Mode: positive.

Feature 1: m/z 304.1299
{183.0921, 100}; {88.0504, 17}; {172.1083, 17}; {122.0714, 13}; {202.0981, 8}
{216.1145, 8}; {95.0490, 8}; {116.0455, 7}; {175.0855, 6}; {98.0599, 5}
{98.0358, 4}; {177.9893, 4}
Level 4: C15H18N3O4+. Elutes at 146 s.
Assigned peaks: 95.0490 C6H7O+; 98.0358 C3H4N3O+; 98.0599 C5H8NO+; 116.0455 C3H6N3O2+; 122.0714 C6H8N3+; 172.1083 C7H14N3O2+; 183.0921 C12H11N2+; 202.0981 C11H12N3O+

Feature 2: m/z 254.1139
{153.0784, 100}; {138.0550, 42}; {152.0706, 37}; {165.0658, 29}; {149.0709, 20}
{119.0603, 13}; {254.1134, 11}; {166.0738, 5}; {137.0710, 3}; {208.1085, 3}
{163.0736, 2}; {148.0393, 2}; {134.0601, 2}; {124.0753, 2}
Composition C11H16N3O4+; not identified further. Elutes at 149 s.
Assigned peaks: 119.0603 C7H7N2+; 138.0550 C7H8NO2+; 149.0709 C8H9N2O+; 152.0706 C8H10NO2+; 153.0784 C8H11NO2+•; 165.0658 C8H9N2O2+; 254.1134 C11H16N3O4+ (precursor)

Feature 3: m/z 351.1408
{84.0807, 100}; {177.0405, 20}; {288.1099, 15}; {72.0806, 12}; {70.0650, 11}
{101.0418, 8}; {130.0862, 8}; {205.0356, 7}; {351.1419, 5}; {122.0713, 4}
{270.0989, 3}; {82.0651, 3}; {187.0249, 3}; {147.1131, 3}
Ion C14H27N2O4S2+, likely [M+H]+ of C14H26N2O4S2; structure open. Elutes at 149 s.
Assigned peaks: 70.0650 C4H8N+; 72.0806 C4H10N+; 84.0807 C5H10N+; 101.0418 C5H9S+; 130.0862 C6H12NO2+; 177.0405 C7H13OS2+; 205.0356 C8H13O2S2+; 351.1419 C14H27N2O4S2+ (precursor)

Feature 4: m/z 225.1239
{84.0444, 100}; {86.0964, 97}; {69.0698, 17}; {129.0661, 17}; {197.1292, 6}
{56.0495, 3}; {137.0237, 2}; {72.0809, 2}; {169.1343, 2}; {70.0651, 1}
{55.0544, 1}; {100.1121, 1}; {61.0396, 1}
Composition C11H17N2O3+; not identified further. Elutes at 150 s.
Assigned peaks: 69.0698 C5H9+; 84.0444 C4H6NO+; 86.0964 C5H12N+; 129.0661 C5H9N2O2+; 197.1292 C10H17N2O2+
Possible structures (probability): 14% Pyroglutamylleucine, CC(C)CC(NC(=O)C1CCC(=O)N1)C(=O)O as [M+H-H2O]+; 13% CC(C)CC1NC(=O)C(CCC(=O)O)NC1=O as [M+H-H2O]+; 3% CC(C)CC1NC(=O)C2CC(=O)CN2C1=O as [M+H]+ (in silico); 70% other

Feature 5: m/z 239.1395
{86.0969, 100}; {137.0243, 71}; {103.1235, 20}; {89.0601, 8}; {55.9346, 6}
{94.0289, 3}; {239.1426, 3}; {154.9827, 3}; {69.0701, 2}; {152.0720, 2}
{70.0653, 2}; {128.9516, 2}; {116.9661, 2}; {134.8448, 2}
Ion C12H19N2O3+, likely [M+H]+ of C12H18N2O3; structure open. Class: Benzene and substituted derivatives. Elutes at 151 s.
Assigned peaks: 86.0969 C5H12N+; 103.1235 C5H15N2+
Possible structures for C12H18N2O3 [M+H]+ (probability): 11% N-(5-aminopentyl)-2,4-dihydroxybenzamide, NCCCCCNC(=O)c1ccc(O)cc1O; 11% N-(5-aminopentyl)-2,5-dihydroxybenzamide, NCCCCCNC(=O)c1cc(O)ccc1O; 3% N-(5-aminopentyl)-2,3-dihydroxybenzamide, NCCCCCNC(=O)c1cccc(O)c1O (in silico); 75% other

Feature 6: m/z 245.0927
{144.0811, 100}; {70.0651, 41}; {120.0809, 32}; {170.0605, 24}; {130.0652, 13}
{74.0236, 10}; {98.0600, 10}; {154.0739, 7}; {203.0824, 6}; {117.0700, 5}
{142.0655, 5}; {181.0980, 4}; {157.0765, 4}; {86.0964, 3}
Composition C13H13N2O3+; not identified further. Elutes at 152 s.
Assigned peaks: 70.0651 C4H8N+; 74.0236 C2H4NO2+; 98.0600 C5H8NO+; 117.0700 C9H9+; 120.0809 C8H10N+; 130.0652 C9H8N+; 142.0655 C10H8N+; 144.0811 C10H10N+; 170.0605 C11H8NO+; 203.0824 C11H11N2O2+
Possible structures for C13H12N2O3 [M+H]+ (probability): 11% 2-[2-(1H-indol-3-yl)-4-oxoazetidin-1-yl]acetic acid, O=C(O)CN1C(=O)CC1c1c[nH]c2ccccc12; 89% other

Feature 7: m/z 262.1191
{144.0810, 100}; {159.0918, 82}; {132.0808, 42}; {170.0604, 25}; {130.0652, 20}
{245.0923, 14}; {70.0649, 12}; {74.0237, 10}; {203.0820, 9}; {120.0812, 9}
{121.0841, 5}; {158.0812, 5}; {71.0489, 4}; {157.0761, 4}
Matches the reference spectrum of Trp-gly. Formula C13H15N3O3, ion [M+H]+, structure O=C(O)CNC(=O)C(N)Cc1c[nH]c2ccccc12. No standard was run, so an isomer is possible. Compound class: Carboxylic acids and derivatives. Elutes at 152 s.
Assigned peaks: 74.0237 C2H4NO2+; 130.0652 C9H8N+ indolylmethyl (quinolinium); 132.0808 C9H10N+ (*Cc1c[nH]c2ccccc12); 144.0810 C10H10N+; 157.0761 C10H9N2+; 158.0812 C7H12NO3+; 159.0918 C10H11N2+ tryptophan immonium; 170.0604 C11H8NO+; 203.0820 C11H11N2O2+; 245.0923 C13H13N2O3+

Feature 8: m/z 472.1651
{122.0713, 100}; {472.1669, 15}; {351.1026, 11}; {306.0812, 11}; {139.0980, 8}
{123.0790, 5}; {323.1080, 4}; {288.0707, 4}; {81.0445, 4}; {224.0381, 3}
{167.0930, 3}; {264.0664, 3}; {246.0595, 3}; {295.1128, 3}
No confident match or formula. Elutes at 152 s.

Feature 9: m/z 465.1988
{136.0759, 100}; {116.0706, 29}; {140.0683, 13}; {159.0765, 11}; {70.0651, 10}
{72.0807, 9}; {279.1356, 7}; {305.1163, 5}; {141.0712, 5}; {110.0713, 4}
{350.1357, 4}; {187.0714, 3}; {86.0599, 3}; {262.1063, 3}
Ion C21H29N4O8+, likely [M+H]+ of C21H28N4O8; structure open. Elutes at 155 s.
Assigned peaks: 70.0651 C4H8N+; 72.0807 C4H10N+; 110.0713 C5H8N3+; 116.0706 C5H10NO2+; 136.0759 C8H10NO+; 140.0683 C5H8N4O+•; 159.0765 C6H11N2O3+

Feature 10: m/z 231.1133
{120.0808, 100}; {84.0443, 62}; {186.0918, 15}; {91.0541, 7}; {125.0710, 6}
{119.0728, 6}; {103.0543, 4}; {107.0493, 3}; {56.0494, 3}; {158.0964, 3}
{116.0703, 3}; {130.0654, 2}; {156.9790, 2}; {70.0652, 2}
Composition C13H15N2O2+; not identified further. Class: Carboxylic acids and derivatives. Elutes at 157 s.
Assigned peaks: 84.0443 C4H6NO+; 91.0541 C7H7+; 120.0808 C8H10N+; 125.0710 C6H9N2O+; 186.0918 C12H12NO+

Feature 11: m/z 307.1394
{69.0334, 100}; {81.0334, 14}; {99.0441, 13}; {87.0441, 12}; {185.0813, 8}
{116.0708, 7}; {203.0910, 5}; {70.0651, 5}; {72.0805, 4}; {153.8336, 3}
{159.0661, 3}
Ion C13H23O8+, likely [M+H]+ of C13H22O8; structure open. Elutes at 157 s.
Assigned peaks: 69.0334 C4H5O+; 81.0334 C5H5O+; 87.0441 C4H7O2+; 99.0441 C5H7O2+; 185.0813 C9H13O4+; 203.0910 C9H15O5+

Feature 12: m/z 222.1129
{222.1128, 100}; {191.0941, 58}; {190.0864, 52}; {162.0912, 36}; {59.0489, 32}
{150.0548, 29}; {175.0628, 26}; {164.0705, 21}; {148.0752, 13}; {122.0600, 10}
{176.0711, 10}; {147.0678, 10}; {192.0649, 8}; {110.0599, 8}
Composition C12H16NO3+; not identified further. Elutes at 158 s.
Assigned peaks: 59.0489 C3H7O+; 110.0599 C6H8NO+; 122.0600 C7H8NO+; 147.0678 C9H9NO+•; 148.0752 C9H10NO+; 150.0548 C8H8NO2+; 162.0912 C10H12NO+; 164.0705 C9H10NO2+; 175.0628 C10H9NO2+•; 176.0711 C10H10NO2+; 190.0864 C11H12NO2+; 191.0941 C11H13NO2+•; 192.0649 C10H10NO3+; 222.1128 C12H16NO3+ (precursor)

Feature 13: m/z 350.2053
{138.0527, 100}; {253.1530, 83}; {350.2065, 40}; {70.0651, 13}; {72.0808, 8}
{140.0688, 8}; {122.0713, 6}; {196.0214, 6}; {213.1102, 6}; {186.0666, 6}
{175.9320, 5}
Ion C16H29N3NaO4+, likely [M+Na]+ of C16H29N3O4; structure open. Elutes at 167 s.
Assigned peaks: 70.0651 C4H8N+; 72.0808 C4H10N+; 122.0713 C6H8N3+; 138.0527 C5H9NNaO2+; 140.0688 C5H11NNaO2+; 213.1102 C9H18NaO4+; 253.1530 C11H22N2NaO3+; 350.2065 C16H29N3NaO4+ (precursor)
Possible structures for C16H29N3O4 [M+Na]+ (probability): 22% Val-Leu-Pro, CC(C)CC(NC(=O)C(N)C(C)C)C(=O)N1CCCC1C(=O)O; 14% Val-Ile-Pro, CCC(C)C(NC(=O)C(N)C(C)C)C(=O)N1CCCC1C(=O)O; 64% other

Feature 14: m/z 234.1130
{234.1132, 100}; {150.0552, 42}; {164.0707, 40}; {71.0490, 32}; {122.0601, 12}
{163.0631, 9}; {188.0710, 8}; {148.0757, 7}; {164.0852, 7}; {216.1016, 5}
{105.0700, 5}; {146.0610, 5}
Ion C13H16NO3+, likely [M+H]+ of C13H15NO3; structure open. Elutes at 168 s.
Assigned peaks: 71.0490 C4H7O+; 105.0700 C8H9+; 122.0601 C7H8NO+; 146.0610 C9H8NO+; 148.0757 C9H10NO+; 150.0552 C8H8NO2+; 163.0631 C9H9NO2+•; 164.0707 C9H10NO2+; 188.0710 C11H10NO2+; 216.1016 C13H14NO2+; 234.1132 C13H16NO3+ (precursor)
Possible structures for C13H15NO3 [M+H]+ (probability): 15% 7-(oxolan-3-yloxy)-3,4-dihydro-1H-quinolin-2-one, O=C1CCc2ccc(OC3CCOC3)cc2N1; 85% other

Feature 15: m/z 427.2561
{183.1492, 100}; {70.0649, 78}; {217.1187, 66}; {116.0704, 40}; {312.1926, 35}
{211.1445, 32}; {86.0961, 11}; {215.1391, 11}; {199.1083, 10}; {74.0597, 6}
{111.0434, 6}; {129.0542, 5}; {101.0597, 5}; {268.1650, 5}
Ion C20H35N4O6+, likely [M+H]+ of C20H34N4O6; structure open. Elutes at 169 s.
Assigned peaks: 70.0649 C4H8N+; 74.0597 C3H8NO+; 86.0961 C5H12N+; 101.0597 C5H9O2+; 111.0434 C6H7O2+; 116.0704 C5H10NO2+; 129.0542 C6H9O3+; 183.1492 C10H19N2O+; 199.1083 C9H15N2O3+; 211.1445 C11H19N2O2+; 215.1391 C10H19N2O3+; 217.1187 C9H17N2O4+; 268.1650 C13H22N3O3+; 312.1926 C15H26N3O4+

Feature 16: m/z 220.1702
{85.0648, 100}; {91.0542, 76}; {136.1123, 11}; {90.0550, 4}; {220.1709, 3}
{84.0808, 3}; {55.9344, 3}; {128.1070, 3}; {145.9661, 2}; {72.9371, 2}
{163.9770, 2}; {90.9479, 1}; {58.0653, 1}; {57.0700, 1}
Composition C14H22NO+; not identified further. Class: Benzene and substituted derivatives. Elutes at 171 s.
Assigned peaks: 85.0648 C5H9O+; 91.0542 C7H7+; 136.1123 C9H14N+; 220.1709 C14H22NO+ (precursor)
Possible structures (probability): 14% CC(=O)CCC[N+](C)(C)Cc1ccccc1 as [M]+ (in silico); 12% 5-[benzyl(ethyl)amino]pentan-2-one, CCN(CCCC(C)=O)Cc1ccccc1 as [M+H]+; 74% other

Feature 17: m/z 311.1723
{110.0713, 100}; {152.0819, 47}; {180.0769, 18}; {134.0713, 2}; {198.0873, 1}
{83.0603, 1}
Ion C14H23N4O4+, likely [M+H]+ of C14H22N4O4; structure open. Elutes at 171 s.
Assigned peaks: 110.0713 C5H8N3+; 152.0819 C7H10N3O+; 180.0769 C8H10N3O2+

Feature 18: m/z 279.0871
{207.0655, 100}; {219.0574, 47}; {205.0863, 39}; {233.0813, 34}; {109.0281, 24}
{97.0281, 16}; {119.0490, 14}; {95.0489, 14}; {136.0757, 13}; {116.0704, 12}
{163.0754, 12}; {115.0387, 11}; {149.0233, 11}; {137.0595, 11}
Composition C14H15O6+; not identified further. Elutes at 172 s.
Assigned peaks: 95.0489 C6H7O+; 97.0281 C5H5O2+; 109.0281 C6H5O2+; 115.0387 C5H7O3+; 119.0490 C8H7O+; 137.0595 C8H9O2+; 149.0233 C8H5O3+; 163.0754 C10H11O2+; 205.0863 C12H13O3+; 207.0655 C11H11O4+; 233.0813 C13H13O4+

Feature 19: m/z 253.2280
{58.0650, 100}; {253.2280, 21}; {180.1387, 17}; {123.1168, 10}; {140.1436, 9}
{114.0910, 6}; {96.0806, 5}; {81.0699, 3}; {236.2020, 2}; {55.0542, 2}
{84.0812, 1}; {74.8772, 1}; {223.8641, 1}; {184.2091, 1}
Composition C15H29N2O+; not identified further. Elutes at 176 s.
Assigned peaks: 58.0650 C3H8N+; 96.0806 C6H10N+; 114.0910 C6H12NO+; 123.1168 C9H15+; 140.1436 C9H18N+; 180.1387 C11H18NO+; 253.2280 C15H29N2O+ (precursor)

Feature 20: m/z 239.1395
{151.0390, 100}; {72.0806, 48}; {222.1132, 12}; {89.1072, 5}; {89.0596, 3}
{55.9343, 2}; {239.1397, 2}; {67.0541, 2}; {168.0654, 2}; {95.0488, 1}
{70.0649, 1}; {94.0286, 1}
Ion C12H19N2O3+, likely [M+H]+ of C12H18N2O3; structure open. Elutes at 177 s.
Assigned peaks: 72.0806 C4H10N+; 89.1072 C4H13N2+; 151.0390 C8H7O3+; 222.1132 C12H16NO3+; 239.1397 C12H19N2O3+ (precursor)
Possible structures for C12H18N2O3 [M+H]+ (probability): 21% COc1cc(C(=O)NCCCCN)ccc1O (in silico); 79% other

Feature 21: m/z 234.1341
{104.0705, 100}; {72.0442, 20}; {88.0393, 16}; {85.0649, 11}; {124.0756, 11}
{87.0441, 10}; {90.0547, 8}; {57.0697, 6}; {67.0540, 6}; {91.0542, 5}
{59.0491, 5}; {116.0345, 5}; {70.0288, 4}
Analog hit: pantothenic acid | CC(C)(CO)C(O)C(=O)NCCC(=O)O | [M+H]+ | delta +14.0157 | +CH2. That gives C10H19NO5 ([M+H]+). The scaffold is a hypothesis. Elutes at 179 s.
Assigned peaks: 57.0697 C4H9+; 59.0491 C3H7O+; 67.0540 C5H7+; 70.0288 C3H4NO+; 72.0442 C3H6NO+; 85.0649 C5H9O+; 87.0441 C4H7O2+; 88.0393 C3H6NO2+; 90.0547 C3H8NO2+; 104.0705 C4H10NO2+; 116.0345 C4H6NO3+; 124.0756 C7H10NO+

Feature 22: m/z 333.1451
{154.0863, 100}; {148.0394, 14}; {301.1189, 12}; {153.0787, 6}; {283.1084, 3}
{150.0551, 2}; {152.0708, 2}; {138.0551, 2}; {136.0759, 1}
Ion C17H21N2O5+, likely [M+H]+ of C17H20N2O5; structure open. Elutes at 179 s.
Assigned peaks: 148.0394 C8H6NO2+; 154.0863 C8H12NO2+; 301.1189 C16H17N2O4+

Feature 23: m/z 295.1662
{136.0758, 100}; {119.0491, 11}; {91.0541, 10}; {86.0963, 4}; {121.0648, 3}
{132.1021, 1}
H-Tyr-Leu-OH, CC(C)CC(NC(=O)C(N)Cc1ccc(O)cc1)C(=O)O or a close isomer (C15H22N2O4, [M+H]+). Class: Carboxylic acids and derivatives. Elutes at 180 s.
Assigned peaks: 86.0963 C5H12N+; 91.0541 C7H7+; 119.0491 C8H7O+; 136.0758 C8H10NO+
Possible structures for C15H22N2O4 [M+H]+ (probability): 41% H-Tyr-Leu-OH, CC(C)CC(NC(=O)C(N)Cc1ccc(O)cc1)C(=O)O; 9% H-Tyr-Ile-OH, CCC(C)C(NC(=O)C(N)Cc1ccc(O)cc1)C(=O)O; 50% other

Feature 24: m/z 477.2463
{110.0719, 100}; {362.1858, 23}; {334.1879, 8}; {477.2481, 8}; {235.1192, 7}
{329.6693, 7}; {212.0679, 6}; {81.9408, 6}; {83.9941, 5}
Ion C22H33N6O6+, likely [M+H]+ of C22H32N6O6; structure open. Class: Polypeptides. Elutes at 180 s.
Assigned peaks: 110.0719 C5H8N3+; 235.1192 C11H15N4O2+; 334.1879 C16H24N5O3+; 362.1858 C20H22N6O+•; 477.2481 C22H33N6O6+ (precursor)
Possible structures for C22H32N6O6 [M+H]+ (probability): 9% CC(C)CC(NC(=O)C1CCC(=O)N1)C(=O)NC(Cc1cnc[nH]1)C(=O)N1CCCC1C(=O)O (in silico); 7% CCC(C)C(NC(=O)C1CCC(=O)N1)C(=O)NC(Cc1cnc[nH]1)C(=O)N1CCCC1C(=O)O (in silico); 84% other

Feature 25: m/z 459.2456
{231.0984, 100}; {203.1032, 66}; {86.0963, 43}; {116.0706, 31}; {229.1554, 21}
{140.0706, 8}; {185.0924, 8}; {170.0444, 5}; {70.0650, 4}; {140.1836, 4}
Composition C20H35N4O8+; not identified further. Elutes at 185 s.
Assigned peaks: 70.0650 C4H8N+; 86.0963 C5H12N+; 116.0706 C5H10NO2+; 140.0706 C7H10NO2+; 170.0444 C7H8NO4+; 185.0924 C8H13N2O3+; 203.1032 C8H15N2O4+; 229.1554 C11H21N2O3+; 231.0984 C9H15N2O5+

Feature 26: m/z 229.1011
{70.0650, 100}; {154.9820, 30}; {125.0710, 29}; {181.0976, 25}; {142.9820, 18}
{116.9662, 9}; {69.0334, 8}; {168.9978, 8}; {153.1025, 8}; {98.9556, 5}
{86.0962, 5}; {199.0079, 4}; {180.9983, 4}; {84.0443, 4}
Ion C10H17N2O2S+, likely [M+H]+ of C10H16N2O2S; structure open. Elutes at 185 s.
Assigned peaks: 69.0334 C4H5O+; 70.0650 C4H8N+; 86.0962 C5H12N+; 125.0710 C6H9N2O+; 153.1025 C8H13N2O+; 181.0976 C9H13N2O2+
Possible structures for C10H16N2O2S [M+H]+ (probability): 31% cyclo(methionylpropyl), CSCCC1NC(=O)C2CCCN2C1=O; 69% other

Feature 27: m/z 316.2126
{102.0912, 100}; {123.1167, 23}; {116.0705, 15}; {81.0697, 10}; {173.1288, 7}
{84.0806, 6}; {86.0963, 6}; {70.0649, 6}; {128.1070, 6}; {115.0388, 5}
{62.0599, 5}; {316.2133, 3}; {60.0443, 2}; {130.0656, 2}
Ion C16H30NO5+, likely [M+H]+ of C16H29NO5; structure open. Class: Fatty Acyls. Elutes at 185 s.
Assigned peaks: 62.0599 C2H8NO+; 70.0649 C4H8N+; 81.0697 C6H9+; 84.0806 C5H10N+; 86.0963 C5H12N+; 102.0912 C5H12NO+; 115.0388 C5H7O3+; 116.0705 C5H10NO2+; 123.1167 C9H15+; 128.1070 C7H14NO+; 316.2133 C16H30NO5+ (precursor)
Possible structures for C16H29NO5 [M+H]+ (probability): 10% COC(=O)CCC(=O)OCCN1C(C)(C)CC(O)CC1(C)C; 4% CC1(C)CC(OC(=O)CCCC(=O)O)CC(C)(C)N1CCO (in silico); 4% COC(=O)CCC(=O)OC1CC(C)(C)N(CCO)C(C)(C)C1 (in silico); 82% other

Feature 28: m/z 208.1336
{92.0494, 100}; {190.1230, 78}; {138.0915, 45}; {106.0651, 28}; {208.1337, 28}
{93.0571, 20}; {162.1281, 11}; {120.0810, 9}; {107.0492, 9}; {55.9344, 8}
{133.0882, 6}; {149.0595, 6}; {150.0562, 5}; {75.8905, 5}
Composition C12H18NO2+; not identified further. Elutes at 186 s.
Assigned peaks: 92.0494 C6H6N+; 93.0571 C6H7N+•; 106.0651 C7H8N+; 107.0492 C7H7O+; 120.0810 C8H10N+; 138.0915 C8H12NO+; 149.0595 C9H9O2+; 162.1281 C11H16N+; 190.1230 C12H16NO+; 208.1337 C12H18NO2+ (precursor)

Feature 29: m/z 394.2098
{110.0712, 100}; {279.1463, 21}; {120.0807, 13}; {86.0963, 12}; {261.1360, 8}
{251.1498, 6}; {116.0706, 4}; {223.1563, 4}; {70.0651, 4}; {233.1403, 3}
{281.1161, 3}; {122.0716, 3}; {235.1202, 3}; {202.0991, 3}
Ion C18H28N5O5+, likely [M+H]+ of C18H27N5O5; structure open. Elutes at 186 s.
Assigned peaks: 86.0963 C5H12N+; 110.0712 C5H8N3+; 116.0706 C5H10NO2+; 120.0807 C8H10N+; 251.1498 C12H19N4O2+
Possible structures for C18H27N5O5 [M+H]+ (probability): 9% CC(C)CC(NC=O)C(=O)NC(Cc1cnc[nH]1)C(=O)N1CCCC1C(=O)O (in silico); 7% CCC(C)C(NC=O)C(=O)NC(Cc1cnc[nH]1)C(=O)N1CCCC1C(=O)O (in silico); 84% other

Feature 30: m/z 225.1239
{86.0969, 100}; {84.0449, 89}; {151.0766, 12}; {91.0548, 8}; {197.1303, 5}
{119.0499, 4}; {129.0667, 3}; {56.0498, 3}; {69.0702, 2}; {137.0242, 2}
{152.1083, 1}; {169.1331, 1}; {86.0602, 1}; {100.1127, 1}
Composition C11H17N2O3+; not identified further. Elutes at 187 s.
Assigned peaks: 84.0449 C4H6NO+; 86.0969 C5H12N+; 91.0548 C7H7+
Possible structures (probability): 14% Pyroglutamylleucine, CC(C)CC(NC(=O)C1CCC(=O)N1)C(=O)O as [M+H-H2O]+; 13% CC(C)CC1NC(=O)C(CCC(=O)O)NC1=O as [M+H-H2O]+; 3% CC(C)CC1NC(=O)C2CC(=O)CN2C1=O as [M+H]+ (in silico); 70% other

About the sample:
Source: Burkholderia
Mass spectrometer: Orbitrap ID-X
Run details: method: Orbitrap ID-X LC-MS/MS; medium: M9; extract: butanol
Data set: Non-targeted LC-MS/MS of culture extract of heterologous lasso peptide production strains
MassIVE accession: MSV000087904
